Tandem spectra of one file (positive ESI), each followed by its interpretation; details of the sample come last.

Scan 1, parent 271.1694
81.071=0.05 <C6H9+ (C12H14O2 lost)>
83.050=0.04 <C5H7O+ (C13H16O lost)>
107.086=0.05 <C8H11+ (C10H12O2 lost)>
109.102=0.05 <C8H13+ (C10H10O2 lost)>
119.086=0.05 <C9H11+ (C9H12O2 lost)>
133.101=0.05 <C10H13+ (C8H10O2 lost)>
145.101=0.05 <C11H13+ (C7H10O2 lost)>
147.080=0.04
156.094=0.04 <C12H12+•>
157.101=0.06 <C12H13+ (C6H10O2 lost)>
161.096=0.06 <C11H13O+ (C7H10O lost)>
169.102=0.07 <C13H13+ (C5H10O2 lost)>
171.117=0.30 <C13H15+ (C5H8O2 lost)>
173.096=0.05
183.117=0.07 <C14H15+ (C4H8O2 lost)>
187.112=0.11 <C13H15O+ (C5H8O lost)>
189.091=0.06 <C12H13O2+ (C6H10 lost)>
201.091=0.06 <C13H13O2+ (C5H10 lost)>
211.112=0.11 <C15H15O+ (C3H8O lost)>
211.149=0.08 <C16H19+ (C2H4O2 lost)>
213.128=0.05 <C15H17O+ (C3H6O lost)>
225.128=0.04 <C16H17O+ (C2H6O lost)>
225.164=0.06
229.123=0.04 <C15H17O2+ (C3H6 lost)>
229.159=0.05
253.122=0.05
253.159=0.08 <C18H21O+ (H2O lost)>
271.169=1.00 <C18H23O2+ precursor>
Which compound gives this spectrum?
Composition C18H23O2+; not identified further. Retention time: 9.6 min.

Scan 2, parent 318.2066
81.070=0.10 <C6H9+>
88.076=0.09
95.086=0.12 <C7H11+>
107.086=0.12 <C8H11+>
109.102=0.11 <C8H13+>
121.102=0.09 <C9H13+ (C10H15NO3 lost)>
133.102=0.11 <C10H13+ (C9H15NO3 lost)>
143.086=0.09 <C11H11+ (C8H17NO3 lost)>
145.101=0.09 <C11H13+ (C8H15NO3 lost)>
159.117=0.09 <C12H15+ (C7H13NO3 lost)>
171.117=0.22 <C13H15+ (C6H13NO3 lost)>
173.133=0.09 <C13H17+ (C6H11NO3 lost)>
181.159=0.12 <C12H21O+ (C7H7NO2 lost)>
185.096=0.13 <C13H13O+ (C6H15NO2 lost)>
186.104=0.10
191.143=0.10 <C13H19O+ (C6H9NO2 lost)>
197.133=0.12 <C15H17+ (C4H11NO3 lost)>
199.112=0.18 <C14H15O+ (C5H13NO2 lost)>
223.112=0.09 <C16H15O+ (C3H13NO2 lost)>
227.107=0.11
241.124=0.11 <C16H17O2+ (C3H11NO lost)>
241.160=0.12 <C17H21O+ (C2H7NO2 lost)>
255.176=0.14 <C18H23O+ (CH5NO2 lost)>
258.158=0.15
269.117=0.09
270.280=0.36
283.170=1.00 <C19H23O2+ (H2O + NH3 lost)>
301.180=0.37
Annotation?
Likely formula C19H24O3 ([M+NH4]+, ion C19H28NO3+). Retention time: 9.7 min.

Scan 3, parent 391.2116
93.071=0.09 <C7H9+>
95.086=0.08 <C7H11+>
107.086=0.12 <C8H11+>
109.066=0.08 <C7H9O+>
119.086=0.11 <C9H11+>
133.101=0.11 <C10H13+>
135.081=0.07 <C9H11O+>
137.096=0.07 <C9H13O+>
145.101=0.08 <C11H13+>
149.024=1.00 <C8H5O3+>
149.097=0.07 <C10H13O+>
157.101=0.08 <C12H13+>
167.034=0.08 <C8H7O4+>
171.117=0.09 <C13H15+>
183.117=0.08 <C14H15+>
197.133=0.07 <C15H17+ (C7H14O6 lost)>
211.113=0.08 <C15H15O+ (C7H16O5 lost)>
225.128=0.09 <C16H17O+ (C6H14O5 lost)>
239.144=0.08 <C17H19O+ (C5H12O5 lost)>
271.134=0.08 <C17H19O3+ (C5H12O3 lost)>
281.154=0.09 <C19H21O2+ (C3H10O4 lost)>
285.149=0.08 <C18H21O3+ (C4H10O3 lost)>
299.165=0.08 <C19H23O3+ (C3H8O3 lost)>
313.180=0.12 <C20H25O3+ (C2H6O3 lost)>
331.191=0.08 <C20H27O4+ (C2H4O2 lost)>
341.175=0.08 <C21H25O4+ (CH6O2 lost)>
359.186=0.13 <C21H27O5+ (CH4O lost)>
391.215=0.13 <C22H31O6+ precursor>
Annotation?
Composition C22H31O6+; not identified further. Retention time: 9.7 min.

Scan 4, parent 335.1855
95.086=0.47 <C7H11+>
107.086=0.58 <C8H11+>
119.086=0.59 <C9H11+>
121.102=0.63 <C9H13+>
131.086=0.47 <C10H11+>
133.101=0.52 <C10H13+>
145.101=0.64 <C11H13+ (C8H14O5 lost)>
157.101=0.49 <C12H13+ (C7H14O5 lost)>
159.117=0.78 <C12H15+ (C7H12O5 lost)>
171.117=0.63 <C13H15+ (C6H12O5 lost)>
173.096=0.69
173.133=0.55 <C13H17+ (C6H10O5 lost)>
185.154=0.79 <C11H21O2+ (C8H6O3 lost)>
187.112=0.64 <C13H15O+ (C6H12O4 lost)>
197.133=0.66 <C15H17+ (C4H10O5 lost)>
201.092=0.52 <C13H13O2+ (C6H14O3 lost)>
201.128=0.48 <C14H17O+ (C5H10O4 lost)>
215.107=0.64 <C14H15O2+ (C5H12O3 lost)>
215.143=0.83
229.159=0.58 <C16H21O+ (C3H6O4 lost)>
243.138=0.83 <C16H19O2+ (C3H8O3 lost)>
257.154=0.97
275.165=0.74 <C17H23O3+ (C2H4O2 lost)>
285.149=0.51 <C18H21O3+ (CH6O2 lost)>
289.181=0.79 <C18H25O3+ (CH2O2 lost)>
303.160=0.98 <C18H23O4+ (CH4O lost)>
317.175=0.47 <C19H25O4+ (H2O lost)>
335.186=1.00 <C19H27O5+ precursor>
Best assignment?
Composition C19H27O5+; not identified further. Retention time: 9.7 min.

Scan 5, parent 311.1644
237.128=1.00 <C17H17O+ (C3H6O2 lost)>
279.138=0.28
296.141=0.04
311.164=0.14 <C20H23O3+ precursor>
Which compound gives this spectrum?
Composition C20H23O3+; not identified further. Retention time: 9.6 min.

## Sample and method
Source given for the study: environmental samples
MS platform: Q Exactive
Preparation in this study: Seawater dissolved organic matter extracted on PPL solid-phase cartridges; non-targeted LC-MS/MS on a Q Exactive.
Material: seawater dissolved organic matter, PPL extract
Extract: PPL solid-phase extraction
Setting: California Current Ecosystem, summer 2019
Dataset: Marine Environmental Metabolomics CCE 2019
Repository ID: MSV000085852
